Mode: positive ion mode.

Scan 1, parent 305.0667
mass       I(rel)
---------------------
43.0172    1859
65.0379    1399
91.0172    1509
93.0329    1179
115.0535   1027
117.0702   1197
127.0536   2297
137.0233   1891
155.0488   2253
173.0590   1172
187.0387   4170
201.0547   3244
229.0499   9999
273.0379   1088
C15H13O7+; most likely C15H12O7 as [M+H]+. No structure assigned. Confidence 0.99. Observed at 4.4 min.
Peaks:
  m/z 43.0172 C2H3O+
  m/z 65.0379 C5H5+
  m/z 93.0329 C6H5O+
  m/z 115.0535 C9H7+
  m/z 117.0702 C9H9+
  m/z 127.0536 C10H7+
  m/z 137.0233 C7H5O3+
  m/z 155.0488 C11H7O+
  m/z 173.0590 C11H9O2+
  m/z 187.0387 C11H7O3+
  m/z 201.0547 C12H9O3+
  m/z 229.0499 C13H9O4+ loss of C2H4O3
  m/z 273.0379 C14H9O6+ loss of CH4O

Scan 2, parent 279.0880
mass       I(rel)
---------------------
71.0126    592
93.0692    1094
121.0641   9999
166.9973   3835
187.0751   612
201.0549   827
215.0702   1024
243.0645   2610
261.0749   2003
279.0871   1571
C14H15O6+; most likely C14H14O6 as [M+H]+. No structure assigned. Confidence 0.90. Observed at 4.4 min.
Chance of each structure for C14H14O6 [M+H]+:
  CC=CC=CC=CC(O)=C1C(=O)OC(CC(=O)O)C1=O (in silico): 0.12
  other: 0.88
Peaks:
  m/z 71.0126 C3H3O2+
  m/z 93.0692 C7H9+
  m/z 121.0641 C8H9O+
  m/z 187.0751 C12H11O2+ loss of C2H4O4
  m/z 201.0549 C12H9O3+ loss of C2H6O3
  m/z 215.0702 C13H11O3+ loss of CH2O2 + H2O
  m/z 243.0645 C14H11O4+ loss of 2 H2O
  m/z 261.0749 C14H13O5+ loss of H2O
  m/z 279.0871 C14H15O6+ (precursor)

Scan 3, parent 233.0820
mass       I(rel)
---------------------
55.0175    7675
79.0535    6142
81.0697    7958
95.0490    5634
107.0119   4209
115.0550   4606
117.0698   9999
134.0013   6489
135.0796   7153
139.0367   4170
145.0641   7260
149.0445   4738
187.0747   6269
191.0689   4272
C13H13O4+; most likely C13H12O4 as [M+H]+. No structure assigned. Confidence 0.92. Observed at 4.4 min.
Chance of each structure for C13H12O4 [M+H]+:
  C=C(C=O)C1Cc2cc(C(C)=O)c(O)cc2O1: 0.16
  2-methyl-6,7,8,10-tetrahydropyrano[3,2-b]chromene-4,9-dione, Cc1cc(=O)c2c(o1)CC1=C(CCCC1=O)O2: 0.06
  other: 0.78
Peaks:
  m/z 55.0175 C3H3O+
  m/z 79.0535 C6H7+
  m/z 81.0697 C6H9+
  m/z 95.0490 C6H7O+
  m/z 117.0698 C9H9+
  m/z 135.0796 C9H11O+ loss of C4H2O3
  m/z 145.0641 C10H9O+ loss of C3H4O3
  m/z 187.0747 C12H11O2+ loss of CH2O2
  m/z 191.0689 C11H11O3+ loss of C2H2O

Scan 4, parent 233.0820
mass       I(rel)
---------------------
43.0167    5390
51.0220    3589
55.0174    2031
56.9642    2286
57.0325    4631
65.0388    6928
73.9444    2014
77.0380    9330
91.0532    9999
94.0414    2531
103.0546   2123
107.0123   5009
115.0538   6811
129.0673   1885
C13H13O4+; most likely C13H12O4 as [M+H]+. No structure assigned. Confidence 0.92. Observed at 4.4 min.
Peaks:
  m/z 43.0167 C2H3O+
  m/z 51.0220 C4H3+
  m/z 55.0174 C3H3O+
  m/z 57.0325 C3H5O+
  m/z 65.0388 C5H5+
  m/z 77.0380 C6H5+
  m/z 91.0532 C7H7+
  m/z 94.0414 C6H6O+•
  m/z 103.0546 C8H7+
  m/z 115.0538 C9H7+

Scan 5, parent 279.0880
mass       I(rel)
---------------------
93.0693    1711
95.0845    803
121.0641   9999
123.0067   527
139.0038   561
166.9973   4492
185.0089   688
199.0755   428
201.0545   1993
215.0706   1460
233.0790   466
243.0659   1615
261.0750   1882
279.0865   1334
C14H15O6+; most likely C14H14O6 as [M+H]+. No structure assigned. Confidence 0.90. Observed at 4.4 min.
Chance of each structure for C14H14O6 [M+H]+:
  CC=CC=CC=CC(O)=C1C(=O)OC(CC(=O)O)C1=O (in silico): 0.12
  other: 0.88
Peaks:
  m/z 93.0693 C7H9+
  m/z 95.0845 C7H11+
  m/z 121.0641 C8H9O+
  m/z 199.0755 C13H11O2+ loss of CH4O4
  m/z 201.0545 C12H9O3+ loss of C2H6O3
  m/z 215.0706 C13H11O3+ loss of CH2O2 + H2O
  m/z 233.0790 C13H13O4+ loss of CH2O2
  m/z 243.0659 C14H11O4+ loss of 2 H2O
  m/z 261.0750 C14H13O5+ loss of H2O
  m/z 279.0865 C14H15O6+ (precursor)

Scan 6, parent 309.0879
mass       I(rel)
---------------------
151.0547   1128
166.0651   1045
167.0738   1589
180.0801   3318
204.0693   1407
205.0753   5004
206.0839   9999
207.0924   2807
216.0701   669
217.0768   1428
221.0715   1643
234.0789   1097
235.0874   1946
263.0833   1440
C17H13N2O4+; most likely C17H12N2O4 as [M+H]+. No structure assigned. Confidence 0.97. Observed at 4.4 min.
Chance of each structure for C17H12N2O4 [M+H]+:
  Flazin, O=C(O)c1cc2c([nH]c3ccccc32)c(-c2ccc(CO)o2)n1: 0.47
  O=C1c2ccncc2-c2[nH]c(=O)c3cc(CO)c(CO)cc3c21: 0.08
  O=C1c2ncccc2-c2[nH]c(=O)c3cc(CO)c(CO)cc3c21: 0.07
  O=C1c2cnccc2-c2[nH]c(=O)c3cc(CO)c(CO)cc3c21: 0.06
  Cc1c(C(=O)O)cc2n(c1=O)C(O)c1cc3ccccc3nc1-2 (in silico): 0.03
  other: 0.29
Peaks:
  m/z 151.0547 C12H7+
  m/z 166.0651 C12H8N+
  m/z 180.0801 C13H10N+
  m/z 205.0753 C14H9N2+
  m/z 206.0839 C14H10N2+•
  m/z 221.0715 C14H9N2O+ loss of C3H4O3
  m/z 234.0789 C15H10N2O+•

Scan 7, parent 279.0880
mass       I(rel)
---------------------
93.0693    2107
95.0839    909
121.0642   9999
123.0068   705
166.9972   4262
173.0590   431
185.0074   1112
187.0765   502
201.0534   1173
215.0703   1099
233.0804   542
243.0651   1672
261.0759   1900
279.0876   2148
C14H15O6+; most likely C14H14O6 as [M+H]+. No structure assigned. Confidence 0.88. Observed at 4.5 min.
Chance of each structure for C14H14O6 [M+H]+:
  CC=CC=CC=CC(O)=C1C(=O)OC(CC(=O)O)C1=O (in silico): 0.12
  other: 0.88
Peaks:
  m/z 93.0693 C7H9+
  m/z 121.0642 C8H9O+
  m/z 173.0590 C11H9O2+
  m/z 185.0074 C7H5O6+ loss of C7H10
  m/z 201.0534 C12H9O3+ loss of C2H6O3
  m/z 215.0703 C13H11O3+ loss of CH2O2 + H2O
  m/z 233.0804 C13H13O4+ loss of CH2O2
  m/z 243.0651 C14H11O4+ loss of 2 H2O
  m/z 261.0759 C14H13O5+ loss of H2O
  m/z 279.0876 C14H15O6+ (precursor)

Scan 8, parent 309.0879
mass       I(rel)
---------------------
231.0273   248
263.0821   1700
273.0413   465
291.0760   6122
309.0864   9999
C17H13N2O4+; most likely C17H12N2O4 as [M+H]+. No structure assigned. Confidence 0.95. Observed at 4.5 min.
Chance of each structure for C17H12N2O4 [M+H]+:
  Flazin, O=C(O)c1cc2c([nH]c3ccccc32)c(-c2ccc(CO)o2)n1: 0.43
  Chaetominedione, O=c1[nH]c(=O)c(-c2ccc(CO)o2)c2[nH]c3ccccc3cc1-2: 0.08
  O=C(O)CN1C(=O)c2ccccc2N2C(=O)c3ccccc3C12: 0.04
  other: 0.45
Peaks:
  m/z 263.0821 C16H11N2O2+ loss of CH2O2
  m/z 291.0760 C17H11N2O3+ loss of H2O
  m/z 309.0864 C17H13N2O4+ (precursor)

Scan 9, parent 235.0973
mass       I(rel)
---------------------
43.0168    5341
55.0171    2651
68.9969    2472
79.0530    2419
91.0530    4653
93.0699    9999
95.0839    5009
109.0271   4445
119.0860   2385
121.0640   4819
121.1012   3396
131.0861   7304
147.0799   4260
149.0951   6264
C13H15O4+; most likely C13H14O4 as [M+H]+. No structure assigned. Confidence 0.88. Observed at 4.5 min.
Chance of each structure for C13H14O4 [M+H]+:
  O=C(CO)C1=COC=C(CC2=CC=CCC2)O1: 0.13
  Chojalactone C, C=C1COC(=O)C1(O)C(=O)C=CC=CC=CC: 0.03
  other: 0.84
Peaks:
  m/z 43.0168 C2H3O+
  m/z 55.0171 C3H3O+
  m/z 68.9969 C3HO2+
  m/z 79.0530 C6H7+
  m/z 91.0530 C7H7+
  m/z 93.0699 C7H9+
  m/z 109.0271 C6H5O2+
  m/z 119.0860 C9H11+
  m/z 121.0640 C8H9O+
  m/z 121.1012 C9H13+
  m/z 131.0861 C10H11+
  m/z 147.0799 C10H11O+ loss of C3H4O3
  m/z 149.0951 C10H13O+ loss of C3H2O3

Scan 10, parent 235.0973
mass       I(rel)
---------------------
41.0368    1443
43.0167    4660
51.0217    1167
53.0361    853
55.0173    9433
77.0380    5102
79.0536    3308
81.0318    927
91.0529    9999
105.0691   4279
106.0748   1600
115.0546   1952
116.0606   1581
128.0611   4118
C13H15O4+; most likely C13H14O4 as [M+H]+. No structure assigned. Confidence 0.90. Observed at 4.5 min.
Chance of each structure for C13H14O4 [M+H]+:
  O=C(CO)C1=COC=C(CC2=CC=CCC2)O1: 0.10
  other: 0.90
Peaks:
  m/z 43.0167 C2H3O+
  m/z 51.0217 C4H3+
  m/z 55.0173 C3H3O+
  m/z 77.0380 C6H5+
  m/z 79.0536 C6H7+
  m/z 91.0529 C7H7+
  m/z 105.0691 C8H9+
  m/z 115.0546 C9H7+
  m/z 116.0606 C9H8+•
  m/z 128.0611 C10H8+•

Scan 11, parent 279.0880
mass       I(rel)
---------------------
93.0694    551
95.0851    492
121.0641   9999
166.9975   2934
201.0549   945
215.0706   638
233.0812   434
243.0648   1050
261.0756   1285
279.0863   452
C14H15O6+; most likely C14H14O6 as [M+H]+. No structure assigned. Confidence 0.90. Observed at 4.5 min.
Chance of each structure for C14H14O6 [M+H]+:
  CC=CC=CC=CC(O)=C1C(=O)OC(CC(=O)O)C1=O (in silico): 0.12
  other: 0.88
Peaks:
  m/z 93.0694 C7H9+
  m/z 95.0851 C7H11+
  m/z 121.0641 C8H9O+
  m/z 201.0549 C12H9O3+ loss of C2H6O3
  m/z 215.0706 C13H11O3+ loss of CH2O2 + H2O
  m/z 233.0812 C13H13O4+ loss of CH2O2
  m/z 243.0648 C14H11O4+ loss of 2 H2O
  m/z 261.0756 C14H13O5+ loss of H2O
  m/z 279.0863 C14H15O6+ (precursor)

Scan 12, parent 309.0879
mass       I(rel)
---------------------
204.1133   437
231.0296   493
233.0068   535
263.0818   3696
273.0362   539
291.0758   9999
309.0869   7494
C17H13N2O4+; most likely C17H12N2O4 as [M+H]+. No structure assigned. Confidence 0.95. Observed at 4.5 min.
Chance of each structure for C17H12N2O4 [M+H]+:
  Flazin, O=C(O)c1cc2c([nH]c3ccccc32)c(-c2ccc(CO)o2)n1: 0.43
  Chaetominedione, O=c1[nH]c(=O)c(-c2ccc(CO)o2)c2[nH]c3ccccc3cc1-2: 0.08
  O=C(O)CN1C(=O)c2ccccc2N2C(=O)c3ccccc3C12: 0.04
  other: 0.45
Peaks:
  m/z 263.0818 C16H11N2O2+ loss of CH2O2
  m/z 291.0758 C17H11N2O3+ loss of H2O
  m/z 309.0869 C17H13N2O4+ (precursor)

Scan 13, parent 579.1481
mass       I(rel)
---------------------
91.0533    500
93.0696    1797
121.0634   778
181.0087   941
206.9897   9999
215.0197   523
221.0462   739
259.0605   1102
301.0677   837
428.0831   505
Not annotated. Observed at 4.5 min.

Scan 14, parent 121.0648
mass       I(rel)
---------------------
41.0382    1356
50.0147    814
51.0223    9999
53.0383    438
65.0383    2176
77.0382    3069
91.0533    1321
The ion is C8H9O+. Confidence 1.00. Observed at 4.5 min.
Peaks:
  m/z 41.0382 C3H5+ loss of C5H4O
  m/z 51.0223 C4H3+ loss of C4H6O
  m/z 53.0383 C4H5+ loss of C4H4O
  m/z 65.0383 C5H5+ loss of C3H4O
  m/z 77.0382 C6H5+ loss of C2H4O
  m/z 91.0533 C7H7+ loss of CH2O

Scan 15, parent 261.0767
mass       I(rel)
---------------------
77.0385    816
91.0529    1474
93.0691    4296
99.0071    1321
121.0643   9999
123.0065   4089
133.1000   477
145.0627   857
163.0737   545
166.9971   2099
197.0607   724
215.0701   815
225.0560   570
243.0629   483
The ion is C14H13O5+. Confidence 0.99. Observed at 4.5 min.
Peaks:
  m/z 77.0385 C6H5+
  m/z 91.0529 C7H7+
  m/z 93.0691 C7H9+
  m/z 99.0071 C4H3O3+
  m/z 121.0643 C8H9O+
  m/z 163.0737 C10H11O2+ loss of C4H2O3
  m/z 215.0701 C13H11O3+ loss of CH2O2
  m/z 243.0629 C14H11O4+ loss of H2O

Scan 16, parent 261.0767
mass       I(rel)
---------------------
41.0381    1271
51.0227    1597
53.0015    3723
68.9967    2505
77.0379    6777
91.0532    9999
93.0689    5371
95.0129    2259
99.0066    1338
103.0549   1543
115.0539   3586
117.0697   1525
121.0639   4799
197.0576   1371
C14H13O5+; most likely C14H12O5 as [M+H]+. No structure assigned. Confidence 0.81. Observed at 4.5 min.
Peaks:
  m/z 41.0381 C3H5+
  m/z 51.0227 C4H3+
  m/z 53.0015 C3HO+
  m/z 68.9967 C3HO2+
  m/z 77.0379 C6H5+
  m/z 91.0532 C7H7+
  m/z 93.0689 C7H9+
  m/z 95.0129 C5H3O2+
  m/z 99.0066 C4H3O3+
  m/z 115.0539 C9H7+
  m/z 117.0697 C9H9+
  m/z 121.0639 C8H9O+

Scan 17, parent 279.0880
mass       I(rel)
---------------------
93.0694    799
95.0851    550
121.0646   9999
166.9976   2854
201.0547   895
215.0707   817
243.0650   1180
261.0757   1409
C14H15O6+; most likely C14H14O6 as [M+H]+. No structure assigned. Confidence 0.90. Observed at 4.5 min.
Chance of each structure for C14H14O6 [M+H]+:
  CC=CC=CC=CC(O)=C1C(=O)OC(CC(=O)O)C1=O (in silico): 0.12
  other: 0.88
Peaks:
  m/z 93.0694 C7H9+
  m/z 95.0851 C7H11+
  m/z 121.0646 C8H9O+
  m/z 201.0547 C12H9O3+ loss of C2H6O3
  m/z 215.0707 C13H11O3+ loss of CH2O2 + H2O
  m/z 243.0650 C14H11O4+ loss of 2 H2O
  m/z 261.0757 C14H13O5+ loss of H2O

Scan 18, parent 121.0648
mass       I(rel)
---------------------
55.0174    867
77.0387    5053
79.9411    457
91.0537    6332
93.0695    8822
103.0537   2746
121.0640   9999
The ion is C8H9O+. Confidence 1.00. Observed at 4.6 min.
Peaks:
  m/z 55.0174 C3H3O+ loss of C5H6
  m/z 77.0387 C6H5+ loss of C2H4O
  m/z 91.0537 C7H7+ loss of CH2O
  m/z 93.0695 C7H9+ loss of CO
  m/z 103.0537 C8H7+ loss of H2O
  m/z 121.0640 C8H9O+ (precursor)

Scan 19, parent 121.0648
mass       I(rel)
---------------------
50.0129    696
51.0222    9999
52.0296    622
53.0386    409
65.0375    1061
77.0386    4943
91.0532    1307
The ion is C8H9O+. Confidence 1.00. Observed at 4.6 min.
Peaks:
  m/z 51.0222 C4H3+ loss of C4H6O
  m/z 53.0386 C4H5+ loss of C4H4O
  m/z 65.0375 C5H5+ loss of C3H4O
  m/z 77.0386 C6H5+ loss of C2H4O
  m/z 91.0532 C7H7+ loss of CH2O

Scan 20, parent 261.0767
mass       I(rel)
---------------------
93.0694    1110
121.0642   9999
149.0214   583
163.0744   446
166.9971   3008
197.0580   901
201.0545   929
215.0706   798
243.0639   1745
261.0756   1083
The ion is C14H13O5+. Confidence 1.00. Observed at 4.6 min.
Peaks:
  m/z 93.0694 C7H9+
  m/z 121.0642 C8H9O+
  m/z 163.0744 C10H11O2+ loss of C4H2O3
  m/z 197.0580 C13H9O2+ loss of CH2O2 + H2O
  m/z 201.0545 C12H9O3+ loss of C2H4O2
  m/z 215.0706 C13H11O3+ loss of CH2O2
  m/z 243.0639 C14H11O4+ loss of H2O
  m/z 261.0756 C14H13O5+ (precursor)

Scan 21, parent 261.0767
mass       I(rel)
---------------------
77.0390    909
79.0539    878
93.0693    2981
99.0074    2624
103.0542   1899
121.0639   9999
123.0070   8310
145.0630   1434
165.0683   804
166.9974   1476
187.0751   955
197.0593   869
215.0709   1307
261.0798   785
The ion is C14H13O5+. Confidence 0.99. Observed at 4.6 min.
Peaks:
  m/z 77.0390 C6H5+
  m/z 79.0539 C6H7+
  m/z 93.0693 C7H9+
  m/z 99.0074 C4H3O3+
  m/z 103.0542 C8H7+
  m/z 121.0639 C8H9O+
  m/z 165.0683 C13H9+ loss of CH4O5
  m/z 187.0751 C12H11O2+ loss of C2H2O3
  m/z 197.0593 C13H9O2+ loss of CH2O2 + H2O
  m/z 215.0709 C13H11O3+ loss of CH2O2

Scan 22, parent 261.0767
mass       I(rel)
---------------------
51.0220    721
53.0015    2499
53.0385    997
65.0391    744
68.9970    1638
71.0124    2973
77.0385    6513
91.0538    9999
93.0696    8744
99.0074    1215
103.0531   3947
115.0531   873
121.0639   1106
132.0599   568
C14H13O5+; most likely C14H12O5 as [M+H]+. No structure assigned. Confidence 0.82. Observed at 4.6 min.
Peaks:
  m/z 51.0220 C4H3+
  m/z 53.0015 C3HO+
  m/z 53.0385 C4H5+
  m/z 65.0391 C5H5+
  m/z 68.9970 C3HO2+
  m/z 71.0124 C3H3O2+
  m/z 77.0385 C6H5+
  m/z 91.0538 C7H7+
  m/z 93.0696 C7H9+
  m/z 99.0074 C4H3O3+
  m/z 103.0531 C8H7+
  m/z 115.0531 C9H7+
  m/z 121.0639 C8H9O+

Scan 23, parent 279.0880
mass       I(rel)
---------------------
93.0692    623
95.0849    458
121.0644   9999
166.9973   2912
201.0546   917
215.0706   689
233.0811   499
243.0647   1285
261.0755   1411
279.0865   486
C14H15O6+; most likely C14H14O6 as [M+H]+. No structure assigned. Confidence 0.80. Observed at 4.6 min.
Peaks:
  m/z 93.0692 C7H9+
  m/z 95.0849 C7H11+
  m/z 121.0644 C8H9O+
  m/z 201.0546 C12H9O3+ loss of C2H6O3
  m/z 215.0706 C13H11O3+ loss of CH2O2 + H2O
  m/z 233.0811 C13H13O4+ loss of CH2O2
  m/z 243.0647 C14H11O4+ loss of 2 H2O
  m/z 261.0755 C14H13O5+ loss of H2O
  m/z 279.0865 C14H15O6+ (precursor)

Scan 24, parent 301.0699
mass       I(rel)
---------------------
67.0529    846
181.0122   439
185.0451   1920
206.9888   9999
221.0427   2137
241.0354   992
Unassigned. Observed at 4.6 min.

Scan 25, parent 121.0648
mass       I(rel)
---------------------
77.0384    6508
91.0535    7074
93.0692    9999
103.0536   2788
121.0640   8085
The ion is C8H9O+. Confidence 1.00. Observed at 4.6 min.
Peaks:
  m/z 77.0384 C6H5+ loss of C2H4O
  m/z 91.0535 C7H7+ loss of CH2O
  m/z 93.0692 C7H9+ loss of CO
  m/z 103.0536 C8H7+ loss of H2O
  m/z 121.0640 C8H9O+ (precursor)

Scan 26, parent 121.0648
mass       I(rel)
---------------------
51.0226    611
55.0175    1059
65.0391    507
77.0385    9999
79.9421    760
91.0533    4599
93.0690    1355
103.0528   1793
The ion is C8H9O+. Confidence 1.00. Observed at 4.6 min.
Peaks:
  m/z 51.0226 C4H3+ loss of C4H6O
  m/z 55.0175 C3H3O+ loss of C5H6
  m/z 65.0391 C5H5+ loss of C3H4O
  m/z 77.0385 C6H5+ loss of C2H4O
  m/z 91.0533 C7H7+ loss of CH2O
  m/z 93.0690 C7H9+ loss of CO
  m/z 103.0528 C8H7+ loss of H2O

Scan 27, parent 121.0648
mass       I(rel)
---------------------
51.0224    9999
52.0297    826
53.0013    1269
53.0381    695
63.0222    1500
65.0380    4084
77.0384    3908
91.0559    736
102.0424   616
The ion is C8H9O+. Confidence 1.00. Observed at 4.6 min.
Peaks:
  m/z 51.0224 C4H3+ loss of C4H6O
  m/z 53.0013 C3HO+ loss of C5H8
  m/z 53.0381 C4H5+ loss of C4H4O
  m/z 63.0222 C5H3+ loss of C3H6O
  m/z 65.0380 C5H5+ loss of C3H4O
  m/z 77.0384 C6H5+ loss of C2H4O

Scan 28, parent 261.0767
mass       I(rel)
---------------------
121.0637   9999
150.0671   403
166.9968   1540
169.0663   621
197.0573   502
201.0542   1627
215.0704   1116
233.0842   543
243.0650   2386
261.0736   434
The ion is C14H13O5+. Confidence 1.00. Observed at 4.6 min.
Peaks:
  m/z 121.0637 C8H9O+
  m/z 201.0542 C12H9O3+ loss of C2H4O2
  m/z 215.0704 C13H11O3+ loss of CH2O2
  m/z 243.0650 C14H11O4+ loss of H2O
  m/z 261.0736 C14H13O5+ (precursor)

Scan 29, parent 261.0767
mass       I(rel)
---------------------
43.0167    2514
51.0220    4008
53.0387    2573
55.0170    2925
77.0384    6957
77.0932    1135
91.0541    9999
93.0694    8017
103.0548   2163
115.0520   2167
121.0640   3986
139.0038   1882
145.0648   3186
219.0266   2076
C14H13O5+; most likely C14H12O5 as [M+H]+. No structure assigned. Confidence 0.80. Observed at 4.6 min.
Peaks:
  m/z 43.0167 C2H3O+
  m/z 51.0220 C4H3+
  m/z 53.0387 C4H5+
  m/z 55.0170 C3H3O+
  m/z 77.0384 C6H5+
  m/z 91.0541 C7H7+
  m/z 93.0694 C7H9+
  m/z 103.0548 C8H7+
  m/z 121.0640 C8H9O+
  m/z 145.0648 C10H9O+
  m/z 219.0266 C11H7O5+ loss of C3H6

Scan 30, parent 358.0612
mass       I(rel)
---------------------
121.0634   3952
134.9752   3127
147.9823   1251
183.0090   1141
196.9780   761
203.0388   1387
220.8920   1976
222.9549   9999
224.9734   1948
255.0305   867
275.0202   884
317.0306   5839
Not annotated. Observed at 4.6 min.

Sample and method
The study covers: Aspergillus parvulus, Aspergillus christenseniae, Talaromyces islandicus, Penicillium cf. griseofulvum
Mass spectrometer: 6545 Q-TOF LC/MS
Data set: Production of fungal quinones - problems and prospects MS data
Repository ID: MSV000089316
